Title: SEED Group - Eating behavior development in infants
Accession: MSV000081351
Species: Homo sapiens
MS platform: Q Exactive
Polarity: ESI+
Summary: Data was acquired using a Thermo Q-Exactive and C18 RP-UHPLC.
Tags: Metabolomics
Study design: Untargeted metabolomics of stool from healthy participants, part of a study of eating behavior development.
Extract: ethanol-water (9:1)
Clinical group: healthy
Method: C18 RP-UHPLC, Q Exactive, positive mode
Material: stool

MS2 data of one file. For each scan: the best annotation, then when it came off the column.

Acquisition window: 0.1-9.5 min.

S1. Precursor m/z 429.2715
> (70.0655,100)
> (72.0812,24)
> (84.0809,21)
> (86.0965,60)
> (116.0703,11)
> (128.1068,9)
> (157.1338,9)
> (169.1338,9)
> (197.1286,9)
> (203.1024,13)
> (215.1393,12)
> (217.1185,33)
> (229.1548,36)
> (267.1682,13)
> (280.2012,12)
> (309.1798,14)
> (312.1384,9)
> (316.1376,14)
C20H37N4O6+; most likely C20H36N4O6 as [M+H]+. No structure assigned. Eluted at 1.9 min.
Peak formulas, by exact mass: m/z 316.1376 C12H20N4O6+•; m/z 309.1798 C16H25N2O4+ (loss of C4H12N2O2); m/z 280.2012 C15H26N3O2+ (loss of C5H11NO4); m/z 229.1548 C11H21N2O3+; m/z 217.1185 C9H17N2O4+; m/z 215.1393 C10H19N2O3+; m/z 203.1024 C8H15N2O4+; m/z 197.1286 C10H17N2O2+; m/z 169.1338 C9H17N2O+; m/z 157.1338 C8H17N2O+; m/z 128.1068 C7H14NO+; m/z 116.0703 C5H10NO2+; m/z 86.0965 C5H12N+; m/z 84.0809 C5H10N+; m/z 72.0812 C4H10N+; m/z 70.0655 C4H8N+

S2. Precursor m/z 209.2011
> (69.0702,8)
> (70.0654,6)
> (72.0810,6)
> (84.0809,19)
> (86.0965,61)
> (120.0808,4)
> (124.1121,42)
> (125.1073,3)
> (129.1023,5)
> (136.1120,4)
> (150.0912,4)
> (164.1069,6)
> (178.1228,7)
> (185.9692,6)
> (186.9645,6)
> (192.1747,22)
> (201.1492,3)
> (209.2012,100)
The ion is C13H25N2+. Eluted at 2.3 min.
Peak formulas, by exact mass: m/z 209.2012 C13H25N2+ precursor; m/z 192.1747 C13H22N+ (loss of NH3); m/z 136.1120 C9H14N+ (loss of C4H11N); m/z 125.1073 C7H13N2+ (loss of C6H12); m/z 124.1121 C8H14N+ (loss of C5H11N); m/z 86.0965 C5H12N+ (loss of C8H13N); m/z 84.0809 C5H10N+ (loss of C8H15N); m/z 72.0810 C4H10N+ (loss of C9H15N); m/z 70.0654 C4H8N+ (loss of C9H17N); m/z 69.0702 C5H9+ (loss of C8H16N2)

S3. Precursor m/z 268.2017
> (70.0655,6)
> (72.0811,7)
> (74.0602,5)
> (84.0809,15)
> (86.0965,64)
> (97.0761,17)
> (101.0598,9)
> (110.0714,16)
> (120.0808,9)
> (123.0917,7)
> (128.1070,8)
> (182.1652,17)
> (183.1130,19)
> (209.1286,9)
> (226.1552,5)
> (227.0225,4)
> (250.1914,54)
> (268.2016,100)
Best ion formula, uncertain: C14H26N3O2+. Eluted at 1.0 min.
Peak formulas, by exact mass: m/z 268.2016 C14H26N3O2+ precursor; m/z 250.1914 C14H24N3O+ (loss of H2O); m/z 226.1552 C11H20N3O2+ (loss of C3H6); m/z 209.1286 C11H17N2O2+ (loss of C3H9N); m/z 183.1130 C9H15N2O2+ (loss of C5H11N); m/z 182.1652 C10H20N3+ (loss of C4H6O2); m/z 128.1070 C7H14NO+ (loss of C7H12N2O); m/z 123.0917 C7H11N2+ (loss of C7H15NO2); m/z 120.0808 C8H10N+ (loss of C6H16N2O2); m/z 110.0714 C5H8N3+ (loss of C9H18O2); m/z 101.0598 C5H9O2+ (loss of C9H17N3); m/z 97.0761 C5H9N2+ (loss of C9H17NO2); m/z 86.0965 C5H12N+ (loss of C9H14N2O2); m/z 84.0809 C5H10N+ (loss of C9H16N2O2); m/z 74.0602 C3H8NO+ (loss of C11H18N2O); m/z 72.0811 C4H10N+ (loss of C10H16N2O2); m/z 70.0655 C4H8N+ (loss of C10H18N2O2)

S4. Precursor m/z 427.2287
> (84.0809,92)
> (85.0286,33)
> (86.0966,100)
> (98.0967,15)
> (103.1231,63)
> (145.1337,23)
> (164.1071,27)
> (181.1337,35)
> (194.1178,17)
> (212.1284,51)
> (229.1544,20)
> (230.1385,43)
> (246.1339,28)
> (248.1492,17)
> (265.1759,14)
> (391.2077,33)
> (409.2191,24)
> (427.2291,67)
C17H35N2O10+; most likely C17H34N2O10 as [M+H]+. No structure assigned. Eluted at 0.3 min.
Peak formulas, by exact mass: m/z 427.2291 C17H35N2O10+ precursor; m/z 409.2191 C17H33N2O9+ (loss of H2O); m/z 391.2077 C17H31N2O8+ (loss of 2 H2O); m/z 265.1759 C11H25N2O5+ (loss of C6H10O5); m/z 248.1492 C11H22NO5+ (loss of C6H13NO5); m/z 246.1339 C11H20NO5+ (loss of C6H15NO5); m/z 230.1385 C11H20NO4+ (loss of C6H15NO6); m/z 229.1544 C11H21N2O3+ (loss of C6H14O7); m/z 212.1284 C11H18NO3+; m/z 194.1178 C11H16NO2+; m/z 181.1337 C10H17N2O+; m/z 164.1071 C10H14NO+; m/z 145.1337 C7H17N2O+; m/z 103.1231 C5H15N2+; m/z 98.0967 C6H12N+; m/z 86.0966 C5H12N+; m/z 85.0286 C4H5O2+; m/z 84.0809 C5H10N+

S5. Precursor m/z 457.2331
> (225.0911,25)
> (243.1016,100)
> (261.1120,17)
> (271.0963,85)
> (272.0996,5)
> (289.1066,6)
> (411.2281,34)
The ion is C25H33N2O6+. Eluted at 0.6 min.
Peak formulas, by exact mass: m/z 411.2281 C24H31N2O4+ (loss of CH2O2); m/z 289.1066 C16H17O5+ (loss of C9H16N2O); m/z 271.0963 C16H15O4+ (loss of C9H18N2O2); m/z 261.1120 C15H17O4+ (loss of C10H16N2O2); m/z 243.1016 C15H15O3+; m/z 225.0911 C15H13O2+

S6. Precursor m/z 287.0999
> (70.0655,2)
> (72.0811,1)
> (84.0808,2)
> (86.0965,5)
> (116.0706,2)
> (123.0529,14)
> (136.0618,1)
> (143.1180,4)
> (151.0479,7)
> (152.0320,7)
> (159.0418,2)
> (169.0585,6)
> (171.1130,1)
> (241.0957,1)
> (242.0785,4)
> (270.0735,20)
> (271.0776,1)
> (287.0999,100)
Best structure, with high confidence: Phenylacetylglutamine, NC(=O)CCC(NC(=O)Cc1ccccc1)C(=O)O (C13H16N2O4, [M+Na]+). Class: Carboxylic acids and derivatives. Eluted at 1.6 min.
Structure candidates for C13H16N2O4 [M+Na]+, most likely first: Phenylacetylglutamine, NC(=O)CCC(NC(=O)Cc1ccccc1)C(=O)O, p=0.92; something else, p=0.08
Peak formulas, by exact mass: m/z 287.0999 C13H16N2NaO4+ precursor; m/z 270.0735 C13H13NNaO4+ (loss of NH3); m/z 242.0785 C12H13NNaO3+ (loss of CH3NO); m/z 241.0957 C12H14N2NaO2+ (loss of CH2O2); m/z 169.0585 C5H10N2NaO3+ (loss of C8H6O); m/z 159.0418 C8H8NaO2+ (loss of C5H8N2O2); m/z 152.0320 C5H7NNaO3+ (loss of C8H9NO); m/z 151.0479 C5H8N2NaO2+ (loss of C8H8O2); m/z 123.0529 C4H8N2NaO+ (loss of C9H8O3); m/z 116.0706 C5H10NO2+ (loss of C8H6NNaO2); m/z 86.0965 C5H12N+; m/z 84.0808 C5H10N+; m/z 72.0811 C4H10N+; m/z 70.0655 C4H8N+

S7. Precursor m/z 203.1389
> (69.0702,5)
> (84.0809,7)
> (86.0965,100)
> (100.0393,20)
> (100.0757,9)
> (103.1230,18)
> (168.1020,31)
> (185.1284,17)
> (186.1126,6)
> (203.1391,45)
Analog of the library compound (NCCCCNC(=O)CCC(=O)O); mass difference +14.0157, +CH2. So [M+H]+ of C9H18N2O3. The formula is firmer than the structure. Eluted at 0.4 min.
Peak formulas, by exact mass: m/z 203.1391 C9H19N2O3+ precursor; m/z 186.1126 C9H16NO3+ (loss of NH3); m/z 168.1020 C9H14NO2+ (loss of H2O + NH3); m/z 100.0393 C4H6NO2+ (loss of C5H13NO); m/z 86.0965 C5H12N+ (loss of C4H7NO3); m/z 69.0702 C5H9+ (loss of C4H10N2O3)

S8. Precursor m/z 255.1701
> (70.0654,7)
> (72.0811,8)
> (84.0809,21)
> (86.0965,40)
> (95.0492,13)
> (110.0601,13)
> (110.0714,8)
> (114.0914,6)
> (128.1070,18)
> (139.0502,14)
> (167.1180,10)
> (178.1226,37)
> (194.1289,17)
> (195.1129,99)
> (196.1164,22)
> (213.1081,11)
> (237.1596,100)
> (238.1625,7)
C13H23N2O3+; most likely C13H22N2O3 as [M+H]+. No structure assigned. Eluted at 0.4 min.
Structure candidates for C13H22N2O3 [M+H]+, most likely first: CC(=O)NCCCCCNCc1ccc(CO)o1 (in silico), p=0.15; something else, p=0.85
Peak formulas, by exact mass: m/z 237.1596 C13H21N2O2+ (loss of H2O); m/z 195.1129 C10H15N2O2+ (loss of C3H8O); m/z 178.1226 C11H16NO+ (loss of C2H7NO2); m/z 167.1180 C9H15N2O+ (loss of C4H8O2); m/z 139.0502 C6H7N2O2+ (loss of C7H16O); m/z 128.1070 C7H14NO+ (loss of C6H9NO2); m/z 114.0914 C6H12NO+ (loss of C7H11NO2); m/z 110.0601 C6H8NO+ (loss of C7H15NO2); m/z 95.0492 C6H7O+ (loss of C7H16N2O2); m/z 86.0965 C5H12N+ (loss of C8H11NO3); m/z 84.0809 C5H10N+ (loss of C8H13NO3); m/z 72.0811 C4H10N+ (loss of C9H13NO3); m/z 70.0654 C4H8N+ (loss of C9H15NO3)

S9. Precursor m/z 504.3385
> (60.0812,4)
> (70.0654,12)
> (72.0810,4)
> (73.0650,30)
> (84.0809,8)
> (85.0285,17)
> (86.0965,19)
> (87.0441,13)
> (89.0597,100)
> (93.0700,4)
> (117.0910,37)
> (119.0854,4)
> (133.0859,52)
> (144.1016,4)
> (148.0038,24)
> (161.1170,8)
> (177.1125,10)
The ion is C22H50NO11+. Eluted at 3.3 min.
Peak formulas, by exact mass: m/z 177.1125 C8H17O4+; m/z 161.1170 C8H17O3+; m/z 119.0854 C9H11+; m/z 117.0910 C6H13O2+; m/z 93.0700 C7H9+; m/z 89.0597 C4H9O2+; m/z 87.0441 C4H7O2+; m/z 85.0285 C4H5O2+; m/z 73.0650 C4H9O+

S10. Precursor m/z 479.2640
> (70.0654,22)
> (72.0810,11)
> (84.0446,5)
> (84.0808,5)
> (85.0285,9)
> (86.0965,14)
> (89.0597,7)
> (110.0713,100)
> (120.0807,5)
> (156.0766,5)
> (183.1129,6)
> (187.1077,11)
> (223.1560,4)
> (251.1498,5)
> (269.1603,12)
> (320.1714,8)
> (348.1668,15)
The ion is C22H35N6O6+. Class: Polypeptides. Eluted at 2.9 min.
Peak formulas, by exact mass: m/z 348.1668 C16H22N5O4+ (loss of C6H13NO2); m/z 320.1714 C15H22N5O3+ (loss of C7H13NO3); m/z 269.1603 C12H21N4O3+; m/z 223.1560 C11H19N4O+; m/z 187.1077 C8H15N2O3+; m/z 183.1129 C9H15N2O2+; m/z 156.0766 C6H10N3O2+; m/z 120.0807 C8H10N+; m/z 110.0713 C5H8N3+; m/z 86.0965 C5H12N+; m/z 85.0285 C4H5O2+; m/z 84.0808 C5H10N+; m/z 84.0446 C4H6NO+; m/z 72.0810 C4H10N+; m/z 70.0654 C4H8N+

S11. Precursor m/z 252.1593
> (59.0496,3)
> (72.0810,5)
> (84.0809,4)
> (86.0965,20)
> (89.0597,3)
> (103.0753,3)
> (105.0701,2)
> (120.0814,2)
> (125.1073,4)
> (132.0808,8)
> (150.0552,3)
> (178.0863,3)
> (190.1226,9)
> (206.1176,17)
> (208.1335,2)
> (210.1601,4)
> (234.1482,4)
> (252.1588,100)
C14H22NO3+; most likely C14H21NO3 as [M+H]+. No structure assigned. Eluted at 1.8 min.
Peak formulas, by exact mass: m/z 252.1588 C14H22NO3+ precursor; m/z 234.1482 C14H20NO2+ (loss of H2O); m/z 208.1335 C12H18NO2+ (loss of C2H4O); m/z 206.1176 C12H16NO2+ (loss of C2H6O); m/z 190.1226 C12H16NO+ (loss of C2H6O2); m/z 178.0863 C10H12NO2+ (loss of C4H10O); m/z 150.0552 C8H8NO2+ (loss of C6H14O); m/z 132.0808 C9H10N+ (loss of C5H12O3); m/z 120.0814 C8H10N+ (loss of C6H12O3); m/z 105.0701 C8H9+ (loss of C6H13NO3); m/z 103.0753 C5H11O2+ (loss of C9H11NO); m/z 86.0965 C5H12N+ (loss of C9H10O3); m/z 84.0809 C5H10N+ (loss of C9H12O3); m/z 72.0810 C4H10N+ (loss of C10H12O3); m/z 59.0496 C3H7O+ (loss of C11H15NO2)

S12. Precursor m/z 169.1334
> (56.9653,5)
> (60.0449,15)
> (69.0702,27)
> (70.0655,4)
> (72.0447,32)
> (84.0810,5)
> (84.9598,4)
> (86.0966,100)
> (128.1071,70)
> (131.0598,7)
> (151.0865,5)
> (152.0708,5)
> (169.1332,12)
The ion is C9H17N2O+. Eluted at 0.6 min.
Peak formulas, by exact mass: m/z 169.1332 C9H17N2O+ precursor; m/z 128.1071 C7H14NO+ (loss of C2H3N); m/z 86.0966 C5H12N+ (loss of C4H5NO); m/z 84.0810 C5H10N+ (loss of C4H7NO); m/z 72.0447 C3H6NO+ (loss of C6H11N); m/z 70.0655 C4H8N+ (loss of C5H9NO); m/z 69.0702 C5H9+ (loss of C4H8N2O); m/z 60.0449 C2H6NO+ (loss of C7H11N)

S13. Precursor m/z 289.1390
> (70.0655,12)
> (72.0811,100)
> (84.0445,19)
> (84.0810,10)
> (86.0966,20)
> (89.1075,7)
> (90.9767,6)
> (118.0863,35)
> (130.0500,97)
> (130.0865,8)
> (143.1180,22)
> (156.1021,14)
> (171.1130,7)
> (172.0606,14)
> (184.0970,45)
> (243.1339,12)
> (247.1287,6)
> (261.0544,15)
C12H21N2O6+; most likely C12H20N2O6 as [M+H]+. No structure assigned. Class: Carboxylic acids and derivatives. Eluted at 1.0 min.
Structure candidates for C12H20N2O6 [M+H]+, most likely first: CC(=O)NC(CCC(=O)NC(C(=O)O)C(C)C)C(=O)O (in silico), p=0.22; something else, p=0.78
Peak formulas, by exact mass: m/z 247.1287 C10H19N2O5+ (loss of C2H2O); m/z 243.1339 C11H19N2O4+ (loss of CH2O2); m/z 184.0970 C9H14NO3+ (loss of C3H7NO3); m/z 172.0606 C7H10NO4+ (loss of C5H11NO2); m/z 171.1130 C8H15N2O2+ (loss of C4H6O4); m/z 156.1021 C8H14NO2+ (loss of C4H7NO4); m/z 143.1180 C7H15N2O+ (loss of C5H6O5); m/z 130.0865 C6H12NO2+ (loss of C6H9NO4); m/z 130.0500 C5H8NO3+ (loss of C7H13NO3); m/z 118.0863 C5H12NO2+ (loss of C7H9NO4); m/z 89.1075 C4H13N2+; m/z 86.0966 C5H12N+; m/z 84.0810 C5H10N+; m/z 84.0445 C4H6NO+; m/z 72.0811 C4H10N+; m/z 70.0655 C4H8N+

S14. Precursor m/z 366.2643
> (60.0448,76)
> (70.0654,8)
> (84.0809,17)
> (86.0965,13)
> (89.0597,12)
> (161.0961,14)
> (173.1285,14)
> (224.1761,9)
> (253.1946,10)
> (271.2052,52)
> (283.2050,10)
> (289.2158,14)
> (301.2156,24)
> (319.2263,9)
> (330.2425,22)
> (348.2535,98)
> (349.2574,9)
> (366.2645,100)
C21H36NO4+; most likely C21H35NO4 as [M+H]+. No structure assigned. Eluted at 3.5 min.
Peak formulas, by exact mass: m/z 366.2645 C21H36NO4+ precursor; m/z 348.2535 C21H34NO3+ (loss of H2O); m/z 330.2425 C21H32NO2+ (loss of 2 H2O); m/z 319.2263 C20H31O3+ (loss of CH5NO); m/z 301.2156 C20H29O2+ (loss of CH7NO2); m/z 289.2158 C19H29O2+ (loss of C2H7NO2); m/z 283.2050 C20H27O+ (loss of CH9NO3); m/z 271.2052 C19H27O+ (loss of C2H9NO3); m/z 253.1946 C19H25+ (loss of C2H11NO4); m/z 161.0961 C11H13O+; m/z 86.0965 C5H12N+; m/z 84.0809 C5H10N+; m/z 70.0654 C4H8N+; m/z 60.0448 C2H6NO+

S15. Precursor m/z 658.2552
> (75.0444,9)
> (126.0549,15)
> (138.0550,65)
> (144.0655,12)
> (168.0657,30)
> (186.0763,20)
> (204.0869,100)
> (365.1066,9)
[M+H-H2O]+ of C26H45NO19: Glycan Le-Y Tetra, CC(=O)NC1C(O)OC(CO)C(OC2OC(CO)C(O)C(O)C2OC2OC(C)C(O)C(O)C2O)C1OC1OC(C)C(O)C(O)C1O, or an isomer much like it. Class: Organooxygen compounds. Eluted at 0.2 min.
Peak formulas, by exact mass: m/z 365.1066 C14H21O11+; m/z 204.0869 C8H14NO5+; m/z 186.0763 C8H12NO4+; m/z 168.0657 C8H10NO3+; m/z 144.0655 C6H10NO3+; m/z 138.0550 C7H8NO2+; m/z 126.0549 C6H8NO2+; m/z 75.0444 C3H7O2+

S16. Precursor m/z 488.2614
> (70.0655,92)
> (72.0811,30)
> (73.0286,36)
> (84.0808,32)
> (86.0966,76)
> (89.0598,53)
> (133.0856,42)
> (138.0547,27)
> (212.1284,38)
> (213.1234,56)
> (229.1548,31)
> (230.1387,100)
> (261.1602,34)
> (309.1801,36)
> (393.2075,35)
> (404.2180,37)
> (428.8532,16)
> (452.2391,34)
C22H38N3O9+; most likely C22H37N3O9 as [M+H]+. No structure assigned. Eluted at 1.7 min.
Structure candidates for C22H37N3O9 [M+H]+, most likely first: CC(C)CC(NCC(=O)C(O)C(O)C(O)CO)C(=O)N1CCCC1C(=O)N1CCCC1C(=O)O (in silico), p=0.12; CCC(C)C(NCC(=O)C(O)C(O)C(O)CO)C(=O)N1CCCC1C(=O)N1CCCC1C(=O)O (in silico), p=0.04; something else, p=0.84
Peak formulas, by exact mass: m/z 452.2391 C22H34N3O7+ (loss of 2 H2O); m/z 404.2180 C21H30N3O5+ (loss of CH8O4); m/z 309.1801 C16H25N2O4+ (loss of C6H13NO5); m/z 261.1602 C15H21N2O2+; m/z 230.1387 C11H20NO4+; m/z 229.1548 C11H21N2O3+; m/z 213.1234 C10H17N2O3+; m/z 212.1284 C11H18NO3+; m/z 138.0547 C7H8NO2+; m/z 89.0598 C4H9O2+; m/z 86.0966 C5H12N+; m/z 84.0808 C5H10N+; m/z 73.0286 C3H5O2+; m/z 72.0811 C4H10N+; m/z 70.0655 C4H8N+

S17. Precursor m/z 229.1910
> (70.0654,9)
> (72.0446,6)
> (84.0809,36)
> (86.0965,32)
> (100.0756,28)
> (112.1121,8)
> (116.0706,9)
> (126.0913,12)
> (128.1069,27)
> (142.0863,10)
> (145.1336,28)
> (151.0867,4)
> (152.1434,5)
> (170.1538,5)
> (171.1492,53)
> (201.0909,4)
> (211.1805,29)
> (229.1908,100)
The ion is C12H25N2O2+. Eluted at 0.4 min.
Peak formulas, by exact mass: m/z 229.1908 C12H25N2O2+ precursor; m/z 211.1805 C12H23N2O+ (loss of H2O); m/z 171.1492 C9H19N2O+ (loss of C3H6O); m/z 170.1538 C10H20NO+ (loss of C2H5NO); m/z 152.1434 C10H18N+ (loss of C2H7NO2); m/z 145.1336 C7H17N2O+ (loss of C5H8O); m/z 142.0863 C7H12NO2+ (loss of C5H13N); m/z 128.1069 C7H14NO+ (loss of C5H11NO); m/z 126.0913 C7H12NO+ (loss of C5H13NO); m/z 116.0706 C5H10NO2+ (loss of C7H15N); m/z 112.1121 C7H14N+ (loss of C5H11NO2); m/z 100.0756 C5H10NO+ (loss of C7H15NO); m/z 86.0965 C5H12N+ (loss of C7H13NO2); m/z 84.0809 C5H10N+ (loss of C7H15NO2); m/z 72.0446 C3H6NO+ (loss of C9H19NO); m/z 70.0654 C4H8N+ (loss of C8H17NO2)

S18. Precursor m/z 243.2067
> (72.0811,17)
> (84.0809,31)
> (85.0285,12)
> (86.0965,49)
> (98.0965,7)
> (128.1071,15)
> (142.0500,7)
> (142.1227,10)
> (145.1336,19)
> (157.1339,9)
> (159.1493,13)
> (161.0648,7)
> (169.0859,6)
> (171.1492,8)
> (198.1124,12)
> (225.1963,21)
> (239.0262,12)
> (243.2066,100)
C13H27N2O2+; most likely C13H26N2O2 as [M+H]+. No structure assigned. Eluted at 1.0 min.
Structure candidates for C13H26N2O2 [M+H]+, most likely first: N1-acetyl-N7-n-hexanoyl cadaverine, CCCCCC(=O)NCCCCCNC(C)=O, p=0.21; N1-acetyl-N7-4''-methyl-pentoyl cadaverine, CC(=O)NCCCCCNC(=O)CCC(C)C, p=0.14; something else, p=0.65
Peak formulas, by exact mass: m/z 243.2066 C13H27N2O2+ precursor; m/z 225.1963 C13H25N2O+ (loss of H2O); m/z 171.1492 C9H19N2O+ (loss of C4H8O); m/z 159.1493 C8H19N2O+ (loss of C5H8O); m/z 157.1339 C8H17N2O+ (loss of C5H10O); m/z 145.1336 C7H17N2O+ (loss of C6H10O); m/z 142.1227 C8H16NO+ (loss of C5H11NO); m/z 128.1071 C7H14NO+ (loss of C6H13NO); m/z 98.0965 C6H12N+ (loss of C7H15NO2); m/z 86.0965 C5H12N+ (loss of C8H15NO2); m/z 85.0285 C4H5O2+ (loss of C9H22N2); m/z 84.0809 C5H10N+ (loss of C8H17NO2); m/z 72.0811 C4H10N+ (loss of C9H17NO2)

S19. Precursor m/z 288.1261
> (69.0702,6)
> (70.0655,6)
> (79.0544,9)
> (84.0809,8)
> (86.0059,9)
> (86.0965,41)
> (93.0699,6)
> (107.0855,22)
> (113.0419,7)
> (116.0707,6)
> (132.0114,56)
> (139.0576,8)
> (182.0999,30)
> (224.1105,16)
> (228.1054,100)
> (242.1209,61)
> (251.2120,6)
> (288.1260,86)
C13H22NO4S+; most likely C13H21NO4S as [M+H]+. No structure assigned. Class: Carboxylic acids and derivatives. Eluted at 3.0 min.
Peak formulas, by exact mass: m/z 288.1260 C13H22NO4S+ precursor; m/z 242.1209 C12H20NO2S+ (loss of CH2O2); m/z 228.1054 C11H18NO2S+ (loss of C2H4O2); m/z 224.1105 C12H18NOS+ (loss of CH2O2 + H2O); m/z 182.0999 C10H16NS+ (loss of C3H6O4); m/z 139.0576 C8H11S+ (loss of C5H11NO4); m/z 132.0114 C4H6NO2S+ (loss of C9H16O2); m/z 116.0707 C5H10NO2+ (loss of C8H12O2S); m/z 113.0419 C6H9S+ (loss of C7H13NO4); m/z 107.0855 C8H11+ (loss of C5H11NO4S); m/z 93.0699 C7H9+ (loss of C6H13NO4S); m/z 86.0965 C5H12N+; m/z 86.0059 C3H4NS+; m/z 84.0809 C5H10N+; m/z 79.0544 C6H7+; m/z 70.0655 C4H8N+; m/z 69.0702 C5H9+

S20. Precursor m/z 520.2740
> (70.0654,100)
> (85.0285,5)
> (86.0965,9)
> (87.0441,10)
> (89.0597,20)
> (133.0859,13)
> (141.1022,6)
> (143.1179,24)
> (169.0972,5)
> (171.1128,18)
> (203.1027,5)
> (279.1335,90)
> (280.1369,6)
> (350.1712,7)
C25H38N5O7+; most likely C25H37N5O7 as [M+H]+. No structure assigned. Class: Polypeptides. Eluted at 2.7 min.
Peak formulas, by exact mass: m/z 350.1712 C17H24N3O5+ (loss of C8H14N2O2); m/z 279.1335 C14H19N2O4+; m/z 203.1027 C8H15N2O4+; m/z 171.1128 C8H15N2O2+; m/z 169.0972 C8H13N2O2+; m/z 143.1179 C7H15N2O+; m/z 141.1022 C7H13N2O+; m/z 87.0441 C4H7O2+; m/z 86.0965 C5H12N+; m/z 85.0285 C4H5O2+; m/z 70.0654 C4H8N+

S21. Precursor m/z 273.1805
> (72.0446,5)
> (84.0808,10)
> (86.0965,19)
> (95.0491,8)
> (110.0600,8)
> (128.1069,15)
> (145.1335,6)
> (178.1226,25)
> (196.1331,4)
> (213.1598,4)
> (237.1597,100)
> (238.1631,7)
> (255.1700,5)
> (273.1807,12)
C13H25N2O4+; most likely C13H24N2O4 as [M+H]+. No structure assigned. Eluted at 0.4 min.
Peak formulas, by exact mass: m/z 273.1807 C13H25N2O4+ precursor; m/z 255.1700 C13H23N2O3+ (loss of H2O); m/z 237.1597 C13H21N2O2+ (loss of 2 H2O); m/z 213.1598 C11H21N2O2+ (loss of C2H4O2); m/z 196.1331 C11H18NO2+ (loss of C2H7NO2); m/z 178.1226 C11H16NO+ (loss of C2H9NO3); m/z 145.1335 C7H17N2O+ (loss of C6H8O3); m/z 128.1069 C7H14NO+ (loss of C6H11NO3); m/z 110.0600 C6H8NO+ (loss of C7H17NO3); m/z 95.0491 C6H7O+ (loss of C7H18N2O3); m/z 86.0965 C5H12N+ (loss of C8H13NO4); m/z 84.0808 C5H10N+ (loss of C8H15NO4); m/z 72.0446 C3H6NO+

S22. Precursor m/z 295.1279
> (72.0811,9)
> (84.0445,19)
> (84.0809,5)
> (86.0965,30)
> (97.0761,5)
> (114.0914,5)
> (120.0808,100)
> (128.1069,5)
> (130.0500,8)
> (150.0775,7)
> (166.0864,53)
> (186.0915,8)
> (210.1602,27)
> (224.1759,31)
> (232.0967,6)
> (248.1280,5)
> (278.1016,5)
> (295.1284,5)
Best structure, with high confidence: Glutamylphenylalanine, NC(CCC(=O)NC(Cc1ccccc1)C(=O)O)C(=O)O (C14H18N2O5, [M+H]+). Class: Carboxylic acids and derivatives. Eluted at 0.9 min.
Structure candidates for C14H18N2O5 [M+H]+, most likely first: Glutamylphenylalanine, NC(CCC(=O)NC(Cc1ccccc1)C(=O)O)C(=O)O, p=1.00; something else, p=0.00
Peak formulas, by exact mass: m/z 295.1284 C14H19N2O5+ precursor; m/z 278.1016 C14H16NO5+ (loss of NH3); m/z 232.0967 C13H14NO3+ (loss of CH5NO2); m/z 186.0915 C12H12NO+ (loss of C2H7NO4); m/z 166.0864 C9H12NO2+ (*NC(Cc1ccccc1)C(=O)O); m/z 130.0500 C5H8NO3+ (*C(=O)CCC(N)C(=O)O); m/z 128.1069 C7H14NO+ (loss of C7H5NO4); m/z 120.0808 C8H10N+ phenylalanine immonium; m/z 114.0914 C6H12NO+ (loss of C8H7NO4); m/z 97.0761 C5H9N2+ (loss of C9H10O5); m/z 86.0965 C5H12N+; m/z 84.0809 C5H10N+; m/z 84.0445 C4H6NO+; m/z 72.0811 C4H10N+

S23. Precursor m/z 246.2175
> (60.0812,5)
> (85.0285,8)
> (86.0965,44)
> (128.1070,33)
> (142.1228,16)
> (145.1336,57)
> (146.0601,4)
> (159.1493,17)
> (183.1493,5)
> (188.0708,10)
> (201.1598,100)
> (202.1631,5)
The ion is C12H28N3O2+. Eluted at 1.1 min.
Peak formulas, by exact mass: m/z 201.1598 C10H21N2O2+ (loss of C2H7N); m/z 183.1493 C10H19N2O+ (loss of C2H9NO); m/z 159.1493 C8H19N2O+ (loss of C4H9NO); m/z 145.1336 C7H17N2O+ (loss of C5H11NO); m/z 142.1228 C8H16NO+ (loss of C4H12N2O); m/z 128.1070 C7H14NO+ (loss of C5H14N2O); m/z 86.0965 C5H12N+ (loss of C7H16N2O2); m/z 85.0285 C4H5O2+ (loss of C8H23N3); m/z 60.0812 C3H10N+ (loss of C9H18N2O2)

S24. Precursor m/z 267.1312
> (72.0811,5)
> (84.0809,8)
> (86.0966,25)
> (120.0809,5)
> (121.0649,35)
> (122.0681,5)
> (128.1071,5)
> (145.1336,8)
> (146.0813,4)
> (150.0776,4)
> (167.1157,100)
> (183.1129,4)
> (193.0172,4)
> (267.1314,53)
C11H20N2NaO4+; most likely C11H20N2O4 as [M+Na]+. No structure assigned. Eluted at 0.5 min.
Structure candidates for C11H20N2O4 [M+Na]+, most likely first: CC(=O)NCCCCCNC(=O)CCC(=O)O (in silico), p=0.18; something else, p=0.82
Peak formulas, by exact mass: m/z 267.1314 C11H20N2NaO4+ precursor; m/z 183.1129 C9H15N2O2+ (loss of C2H5NaO2); m/z 167.1157 C7H16N2NaO+ (loss of C4H4O3); m/z 146.0813 C6H12NO3+ (loss of C5H8NNaO); m/z 145.1336 C7H17N2O+ (loss of C4H3NaO3); m/z 128.1071 C7H14NO+ (loss of C4H6NNaO3); m/z 121.0649 C8H9O+ (loss of C3H11N2NaO3); m/z 120.0809 C8H10N+ (loss of C3H10NNaO4); m/z 86.0966 C5H12N+ (loss of C6H8NNaO4); m/z 84.0809 C5H10N+ (loss of C6H10NNaO4); m/z 72.0811 C4H10N+ (loss of C7H10NNaO4)

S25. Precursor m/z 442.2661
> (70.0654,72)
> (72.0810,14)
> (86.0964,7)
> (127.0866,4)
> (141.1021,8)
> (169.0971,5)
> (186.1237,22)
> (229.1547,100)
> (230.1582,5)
C20H36N5O6+; most likely C20H35N5O6 as [M+H]+. No structure assigned. Eluted at 2.5 min.
Structure candidates for C20H35N5O6 [M+H]+, most likely first: CCC(C)C(NC(=O)C1CCCN1C(=O)C(NC(=O)C(N)CC(N)=O)C(C)C)C(=O)O (in silico), p=0.10; CC(C)CC(NC(=O)C1CCCN1C(=O)C(NC(=O)C(N)CC(N)=O)C(C)C)C(=O)O (in silico), p=0.05; something else, p=0.85
Peak formulas, by exact mass: m/z 229.1547 C11H21N2O3+; m/z 186.1237 C8H16N3O2+; m/z 169.0971 C8H13N2O2+; m/z 141.1021 C7H13N2O+; m/z 127.0866 C6H11N2O+; m/z 86.0964 C5H12N+; m/z 72.0810 C4H10N+; m/z 70.0654 C4H8N+

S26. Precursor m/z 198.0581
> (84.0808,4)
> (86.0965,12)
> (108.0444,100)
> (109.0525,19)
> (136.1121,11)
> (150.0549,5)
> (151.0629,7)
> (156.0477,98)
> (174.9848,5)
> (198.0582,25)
The ion is C9H12NO2S+. Eluted at 2.1 min.
Peak formulas, by exact mass: m/z 198.0582 C9H12NO2S+ precursor; m/z 156.0477 C7H10NOS+ (loss of C2H2O); m/z 150.0549 C8H8NO2+ (loss of CH4S); m/z 109.0525 C6H7NO+•; m/z 108.0444 C6H6NO+ (loss of C3H6OS); m/z 84.0808 C5H10N+ (loss of C4H2O2S)

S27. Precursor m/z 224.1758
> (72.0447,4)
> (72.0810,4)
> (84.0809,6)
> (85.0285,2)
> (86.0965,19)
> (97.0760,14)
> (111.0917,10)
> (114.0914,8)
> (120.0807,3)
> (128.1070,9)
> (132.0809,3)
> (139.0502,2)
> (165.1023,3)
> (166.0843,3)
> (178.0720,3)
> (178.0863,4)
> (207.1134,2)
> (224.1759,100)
The ion is C12H22N3O+. Eluted at 0.5 min.
Peak formulas, by exact mass: m/z 224.1759 C12H22N3O+ precursor; m/z 165.1023 C9H13N2O+ (loss of C3H9N); m/z 132.0809 C9H10N+ (loss of C3H12N2O); m/z 128.1070 C7H14NO+ (loss of C5H8N2); m/z 120.0807 C8H10N+ (loss of C4H12N2O); m/z 114.0914 C6H12NO+ (loss of C6H10N2); m/z 111.0917 C6H11N2+ (loss of C6H11NO); m/z 97.0760 C5H9N2+ (loss of C7H13NO); m/z 86.0965 C5H12N+ (loss of C7H10N2O); m/z 84.0809 C5H10N+ (loss of C7H12N2O); m/z 72.0810 C4H10N+ (loss of C8H12N2O); m/z 72.0447 C3H6NO+ (loss of C9H16N2)

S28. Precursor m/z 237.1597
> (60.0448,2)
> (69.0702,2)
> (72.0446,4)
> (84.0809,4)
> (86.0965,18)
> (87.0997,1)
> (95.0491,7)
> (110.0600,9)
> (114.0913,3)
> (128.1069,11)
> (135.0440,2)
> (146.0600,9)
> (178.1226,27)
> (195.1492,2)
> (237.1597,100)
C13H21N2O2+; most likely C13H20N2O2 as [M+H]+. No structure assigned. Eluted at 0.4 min.
Structure candidates for C13H20N2O2 [M+H]+, most likely first: CC(=O)NCCCCCNc1ccc(O)cc1 (in silico), p=0.20; something else, p=0.80
Peak formulas, by exact mass: m/z 237.1597 C13H21N2O2+ precursor; m/z 195.1492 C11H19N2O+ (loss of C2H2O); m/z 178.1226 C11H16NO+ (loss of C2H5NO); m/z 135.0440 C8H7O2+ (loss of C5H14N2); m/z 128.1069 C7H14NO+ (loss of C6H7NO); m/z 114.0913 C6H12NO+ (loss of C7H9NO); m/z 110.0600 C6H8NO+ (loss of C7H13NO); m/z 95.0491 C6H7O+ (loss of C7H14N2O); m/z 86.0965 C5H12N+ (loss of C8H9NO2); m/z 84.0809 C5H10N+ (loss of C8H11NO2); m/z 72.0446 C3H6NO+ (loss of C10H15NO); m/z 69.0702 C5H9+ (loss of C8H12N2O2); m/z 60.0448 C2H6NO+ (loss of C11H15NO)
